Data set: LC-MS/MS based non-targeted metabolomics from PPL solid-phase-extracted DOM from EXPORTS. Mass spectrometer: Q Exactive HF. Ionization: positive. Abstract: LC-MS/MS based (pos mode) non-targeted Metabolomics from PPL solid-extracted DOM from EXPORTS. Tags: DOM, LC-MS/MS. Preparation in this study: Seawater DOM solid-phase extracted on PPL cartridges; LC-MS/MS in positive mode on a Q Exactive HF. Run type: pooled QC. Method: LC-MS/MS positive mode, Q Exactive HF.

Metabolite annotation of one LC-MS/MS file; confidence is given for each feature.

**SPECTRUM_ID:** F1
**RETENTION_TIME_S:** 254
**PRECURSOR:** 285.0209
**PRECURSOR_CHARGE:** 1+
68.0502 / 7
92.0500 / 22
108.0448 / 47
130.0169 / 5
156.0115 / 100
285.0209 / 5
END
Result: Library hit: Sulfachloropyridazine; C10H9ClN4O2S; [M+H]+; Nc1ccc(S(=O)(=O)Nc2ccc(Cl)nn2)cc1.
Annotated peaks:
  285.0209 C10H10ClN4O2S+ (precursor)
  156.0115 C6H6NO2S+
  130.0169 C4H5ClN3+
  108.0448 C6H6NO+
  92.0500 C6H6N+
  68.0502 C4H6N+

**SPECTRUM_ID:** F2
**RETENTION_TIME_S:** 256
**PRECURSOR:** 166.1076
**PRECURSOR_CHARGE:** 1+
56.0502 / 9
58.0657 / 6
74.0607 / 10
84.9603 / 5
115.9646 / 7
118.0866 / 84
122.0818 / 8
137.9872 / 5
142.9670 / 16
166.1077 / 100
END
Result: Ion formula C6H16NO4+; adduct and structure open. Confidence 1.00.
Annotated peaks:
  166.1077 C6H16NO4+ (precursor)
  122.0818 C4H12NO3+ (C2H4O lost)
  118.0866 C5H12NO2+ (CH4O2 lost)
  74.0607 C3H8NO+ (C3H8O3 lost)
  58.0657 C3H8N+
  56.0502 C3H6N+
Candidates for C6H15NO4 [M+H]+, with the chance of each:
  2-hydroxy-N,N-bis(2-hydroxyethyl)ethanamine oxide, [O-][N+](CCO)(CCO)CCO 0.45
  something else 0.55

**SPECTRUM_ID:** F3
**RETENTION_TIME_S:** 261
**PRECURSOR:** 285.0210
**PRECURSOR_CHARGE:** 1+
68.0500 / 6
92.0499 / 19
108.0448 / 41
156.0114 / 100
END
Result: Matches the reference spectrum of Sulfachloropyridazine. Formula C10H9ClN4O2S, ion [M+H]+, structure Nc1ccc(S(=O)(=O)Nc2ccc(Cl)nn2)cc1.
Annotated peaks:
  156.0114 C6H6NO2S+
  108.0448 C6H6NO+
  92.0499 C6H6N+
  68.0500 C4H6N+

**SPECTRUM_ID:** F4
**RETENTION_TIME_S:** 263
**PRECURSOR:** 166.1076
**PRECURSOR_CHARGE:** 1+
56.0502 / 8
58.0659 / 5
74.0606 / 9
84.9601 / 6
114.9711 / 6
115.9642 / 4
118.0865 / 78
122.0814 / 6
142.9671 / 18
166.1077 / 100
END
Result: Ion formula C6H16NO4+; adduct and structure open. Confidence 1.00.
Annotated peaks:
  166.1077 C6H16NO4+ (precursor)
  122.0814 C4H12NO3+ (C2H4O lost)
  118.0865 C5H12NO2+ (CH4O2 lost)
  74.0606 C3H8NO+ (C3H8O3 lost)
  58.0659 C3H8N+
  56.0502 C3H6N+
Candidates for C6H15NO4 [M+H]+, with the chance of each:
  2-hydroxy-N,N-bis(2-hydroxyethyl)ethanamine oxide, [O-][N+](CCO)(CCO)CCO 0.45
  something else 0.55

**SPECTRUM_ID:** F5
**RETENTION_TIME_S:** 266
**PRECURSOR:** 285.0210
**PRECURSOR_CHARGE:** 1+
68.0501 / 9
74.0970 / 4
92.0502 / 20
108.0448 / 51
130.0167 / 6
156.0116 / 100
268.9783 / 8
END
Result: [M+H]+ of Sulfachloropyridazine (C10H9ClN4O2S); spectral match. Nc1ccc(S(=O)(=O)Nc2ccc(Cl)nn2)cc1.
Annotated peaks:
  156.0116 C6H6NO2S+
  130.0167 C4H5ClN3+
  108.0448 C6H6NO+
  92.0502 C6H6N+
  68.0501 C4H6N+

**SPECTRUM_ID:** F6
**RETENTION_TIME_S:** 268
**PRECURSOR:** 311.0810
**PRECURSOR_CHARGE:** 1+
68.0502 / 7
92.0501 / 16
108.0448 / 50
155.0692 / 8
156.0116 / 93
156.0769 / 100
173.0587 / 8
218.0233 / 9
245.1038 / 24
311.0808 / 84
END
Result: Level 2: Sulfadimethoxine | C12H14N4O4S | [M+H]+ | n1c(NS(=O)(=O)c2ccc(N)cc2)cc(OC)nc1OC Could also be Sulfadoxine (COc1ncnc(NS(=O)(=O)c2ccc(N)cc2)c1OC).
Annotated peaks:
  311.0808 C12H15N4O4S+ (precursor)
  245.1038 C12H13N4O2+ (H2O2S lost)
  218.0233 C6H8N3O4S+ (C6H7N lost)
  156.0769 C6H10N3O2+
  156.0116 C6H6NO2S+
  108.0448 C6H6NO+
  92.0501 C6H6N+

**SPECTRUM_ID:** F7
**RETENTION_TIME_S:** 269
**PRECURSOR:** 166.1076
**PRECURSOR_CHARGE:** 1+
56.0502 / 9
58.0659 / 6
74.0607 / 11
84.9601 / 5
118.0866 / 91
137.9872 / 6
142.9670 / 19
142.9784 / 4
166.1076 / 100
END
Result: Ion formula C6H16NO4+; adduct and structure open. Confidence 1.00.
Annotated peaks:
  166.1076 C6H16NO4+ (precursor)
  118.0866 C5H12NO2+ (CH4O2 lost)
  74.0607 C3H8NO+ (C3H8O3 lost)
  58.0659 C3H8N+
  56.0502 C3H6N+
Candidates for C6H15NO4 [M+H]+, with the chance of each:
  2-hydroxy-N,N-bis(2-hydroxyethyl)ethanamine oxide, [O-][N+](CCO)(CCO)CCO 0.45
  something else 0.55

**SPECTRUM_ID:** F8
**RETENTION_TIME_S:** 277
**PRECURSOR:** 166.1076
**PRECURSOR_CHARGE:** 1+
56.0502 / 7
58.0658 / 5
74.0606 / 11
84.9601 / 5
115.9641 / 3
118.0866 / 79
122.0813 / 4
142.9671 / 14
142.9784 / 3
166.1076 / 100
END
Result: Ion formula C6H16NO4+; adduct and structure open. Confidence 1.00.
Annotated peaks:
  166.1076 C6H16NO4+ (precursor)
  122.0813 C4H12NO3+ (C2H4O lost)
  118.0866 C5H12NO2+ (CH4O2 lost)
  74.0606 C3H8NO+ (C3H8O3 lost)
  58.0658 C3H8N+
  56.0502 C3H6N+
Candidates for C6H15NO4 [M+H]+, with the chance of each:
  2-hydroxy-N,N-bis(2-hydroxyethyl)ethanamine oxide, [O-][N+](CCO)(CCO)CCO 0.45
  something else 0.55

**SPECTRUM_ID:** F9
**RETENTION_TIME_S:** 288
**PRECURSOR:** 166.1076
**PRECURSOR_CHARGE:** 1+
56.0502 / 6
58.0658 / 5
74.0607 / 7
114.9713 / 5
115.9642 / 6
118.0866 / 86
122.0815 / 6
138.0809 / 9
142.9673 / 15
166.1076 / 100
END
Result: Ion formula C6H16NO4+; adduct and structure open. Confidence 1.00.
Annotated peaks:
  166.1076 C6H16NO4+ (precursor)
  122.0815 C4H12NO3+ (C2H4O lost)
  118.0866 C5H12NO2+ (CH4O2 lost)
  74.0607 C3H8NO+ (C3H8O3 lost)
  58.0658 C3H8N+
  56.0502 C3H6N+
Candidates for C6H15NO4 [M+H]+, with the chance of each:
  2-hydroxy-N,N-bis(2-hydroxyethyl)ethanamine oxide, [O-][N+](CCO)(CCO)CCO 0.45
  something else 0.55

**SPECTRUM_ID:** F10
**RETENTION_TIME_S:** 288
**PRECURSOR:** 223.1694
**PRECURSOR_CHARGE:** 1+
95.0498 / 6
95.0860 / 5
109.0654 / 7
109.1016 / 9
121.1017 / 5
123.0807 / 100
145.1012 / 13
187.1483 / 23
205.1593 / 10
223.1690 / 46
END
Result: Ion formula C14H23O2+; adduct and structure open. Confidence 1.00.
Annotated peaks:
  223.1690 C14H23O2+ (precursor)
  205.1593 C14H21O+ (H2O lost)
  187.1483 C14H19+ (2 H2O lost)
  145.1012 C11H13+ (C3H10O2 lost)
  123.0807 C8H11O+
  121.1017 C9H13+
  109.1016 C8H13+
  109.0654 C7H9O+
  95.0860 C7H11+
  95.0498 C6H7O+

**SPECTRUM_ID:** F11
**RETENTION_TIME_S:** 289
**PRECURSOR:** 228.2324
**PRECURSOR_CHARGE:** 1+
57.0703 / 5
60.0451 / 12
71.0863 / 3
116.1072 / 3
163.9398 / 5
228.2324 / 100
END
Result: Ion C14H30NO+, likely [M+H]+ of C14H29NO; structure open. Confidence 0.96.
Annotated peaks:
  228.2324 C14H30NO+ (precursor)
  116.1072 C6H14NO+
  71.0863 C5H11+
  60.0451 C2H6NO+
  57.0703 C4H9+
Candidates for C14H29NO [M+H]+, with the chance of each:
  Tetradecanamide, CCCCCCCCCCCCCC(N)=O 0.34
  something else 0.66

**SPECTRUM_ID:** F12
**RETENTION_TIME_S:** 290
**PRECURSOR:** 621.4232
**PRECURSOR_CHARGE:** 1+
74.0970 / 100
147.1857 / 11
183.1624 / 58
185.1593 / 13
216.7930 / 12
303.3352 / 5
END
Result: Unknown.

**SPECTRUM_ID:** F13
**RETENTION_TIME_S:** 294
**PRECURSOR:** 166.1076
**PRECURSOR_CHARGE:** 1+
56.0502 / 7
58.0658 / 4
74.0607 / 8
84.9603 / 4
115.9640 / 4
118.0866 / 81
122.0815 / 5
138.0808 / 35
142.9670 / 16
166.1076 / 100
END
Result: Ion formula C6H16NO4+; adduct and structure open. Confidence 1.00.
Annotated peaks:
  166.1076 C6H16NO4+ (precursor)
  122.0815 C4H12NO3+ (C2H4O lost)
  118.0866 C5H12NO2+ (CH4O2 lost)
  74.0607 C3H8NO+ (C3H8O3 lost)
  58.0658 C3H8N+
  56.0502 C3H6N+
Candidates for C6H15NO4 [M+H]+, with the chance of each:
  2-hydroxy-N,N-bis(2-hydroxyethyl)ethanamine oxide, [O-][N+](CCO)(CCO)CCO 0.45
  something else 0.55

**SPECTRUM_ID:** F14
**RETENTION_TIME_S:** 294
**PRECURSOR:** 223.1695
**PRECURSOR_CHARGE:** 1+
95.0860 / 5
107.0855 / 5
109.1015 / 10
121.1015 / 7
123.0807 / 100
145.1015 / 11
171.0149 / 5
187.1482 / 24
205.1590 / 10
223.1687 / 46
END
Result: Ion formula C14H23O2+; adduct and structure open. Confidence 1.00.
Annotated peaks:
  223.1687 C14H23O2+ (precursor)
  205.1590 C14H21O+ (H2O lost)
  187.1482 C14H19+ (2 H2O lost)
  145.1015 C11H13+ (C3H10O2 lost)
  123.0807 C8H11O+
  121.1015 C9H13+
  109.1015 C8H13+
  107.0855 C8H11+
  95.0860 C7H11+

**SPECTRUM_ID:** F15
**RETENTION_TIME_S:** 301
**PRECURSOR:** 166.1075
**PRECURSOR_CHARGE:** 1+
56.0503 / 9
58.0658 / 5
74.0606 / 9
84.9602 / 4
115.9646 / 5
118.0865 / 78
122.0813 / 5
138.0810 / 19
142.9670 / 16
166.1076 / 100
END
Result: Ion formula C6H16NO4+; adduct and structure open. Confidence 1.00.
Annotated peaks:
  166.1076 C6H16NO4+ (precursor)
  122.0813 C4H12NO3+ (C2H4O lost)
  118.0865 C5H12NO2+ (CH4O2 lost)
  74.0606 C3H8NO+ (C3H8O3 lost)
  58.0658 C3H8N+
  56.0503 C3H6N+
Candidates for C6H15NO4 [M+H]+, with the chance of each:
  2-hydroxy-N,N-bis(2-hydroxyethyl)ethanamine oxide, [O-][N+](CCO)(CCO)CCO 0.45
  something else 0.55

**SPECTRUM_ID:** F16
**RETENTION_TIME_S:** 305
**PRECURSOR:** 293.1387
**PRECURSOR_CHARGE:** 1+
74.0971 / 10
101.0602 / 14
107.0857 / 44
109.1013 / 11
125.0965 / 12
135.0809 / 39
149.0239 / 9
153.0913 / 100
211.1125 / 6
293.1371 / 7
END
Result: Ion C16H21O5+, likely [M+H]+ of C16H20O5; structure open. Confidence 0.90.
Annotated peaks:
  293.1371 C16H21O5+ (precursor)
  211.1125 C15H15O+ (CH6O4 lost)
  153.0913 C9H13O2+
  149.0239 C8H5O3+
  135.0809 C9H11O+
  125.0965 C8H13O+
  109.1013 C8H13+
  107.0857 C8H11+
  101.0602 C5H9O2+

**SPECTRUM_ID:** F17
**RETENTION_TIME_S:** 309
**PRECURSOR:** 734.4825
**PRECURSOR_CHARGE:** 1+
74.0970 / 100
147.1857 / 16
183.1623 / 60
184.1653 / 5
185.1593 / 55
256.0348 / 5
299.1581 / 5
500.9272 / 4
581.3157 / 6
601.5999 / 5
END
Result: Not annotated.

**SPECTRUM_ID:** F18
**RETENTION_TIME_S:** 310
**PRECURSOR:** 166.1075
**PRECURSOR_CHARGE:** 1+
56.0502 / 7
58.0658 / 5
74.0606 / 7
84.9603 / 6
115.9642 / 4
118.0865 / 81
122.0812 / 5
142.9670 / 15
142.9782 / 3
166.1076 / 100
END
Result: Ion formula C6H16NO4+; adduct and structure open. Confidence 0.93.
Annotated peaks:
  166.1076 C6H16NO4+ (precursor)
  122.0812 C4H12NO3+ (C2H4O lost)
  118.0865 C5H12NO2+ (CH4O2 lost)
  74.0606 C3H8NO+ (C3H8O3 lost)
  58.0658 C3H8N+
  56.0502 C3H6N+
Candidates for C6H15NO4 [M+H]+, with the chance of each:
  2-hydroxy-N,N-bis(2-hydroxyethyl)ethanamine oxide, [O-][N+](CCO)(CCO)CCO 0.48
  something else 0.52

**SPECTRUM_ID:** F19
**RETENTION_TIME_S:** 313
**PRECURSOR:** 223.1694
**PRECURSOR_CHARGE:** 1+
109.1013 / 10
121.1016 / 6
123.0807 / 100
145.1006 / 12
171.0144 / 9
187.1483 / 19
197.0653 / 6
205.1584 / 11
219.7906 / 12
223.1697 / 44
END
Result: Ion formula C14H23O2+; adduct and structure open. Confidence 1.00.
Annotated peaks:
  223.1697 C14H23O2+ (precursor)
  205.1584 C14H21O+ (H2O lost)
  187.1483 C14H19+ (2 H2O lost)
  145.1006 C11H13+ (C3H10O2 lost)
  123.0807 C8H11O+
  121.1016 C9H13+
  109.1013 C8H13+

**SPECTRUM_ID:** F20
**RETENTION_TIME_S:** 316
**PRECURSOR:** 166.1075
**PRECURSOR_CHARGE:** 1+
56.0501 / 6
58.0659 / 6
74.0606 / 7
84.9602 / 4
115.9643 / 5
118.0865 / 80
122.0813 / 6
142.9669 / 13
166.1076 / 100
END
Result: Ion formula C6H16NO4+; adduct and structure open. Confidence 0.93.
Annotated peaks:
  166.1076 C6H16NO4+ (precursor)
  122.0813 C4H12NO3+ (C2H4O lost)
  118.0865 C5H12NO2+ (CH4O2 lost)
  74.0606 C3H8NO+ (C3H8O3 lost)
  58.0659 C3H8N+
  56.0501 C3H6N+
Candidates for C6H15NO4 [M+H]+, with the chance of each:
  2-hydroxy-N,N-bis(2-hydroxyethyl)ethanamine oxide, [O-][N+](CCO)(CCO)CCO 0.48
  something else 0.52
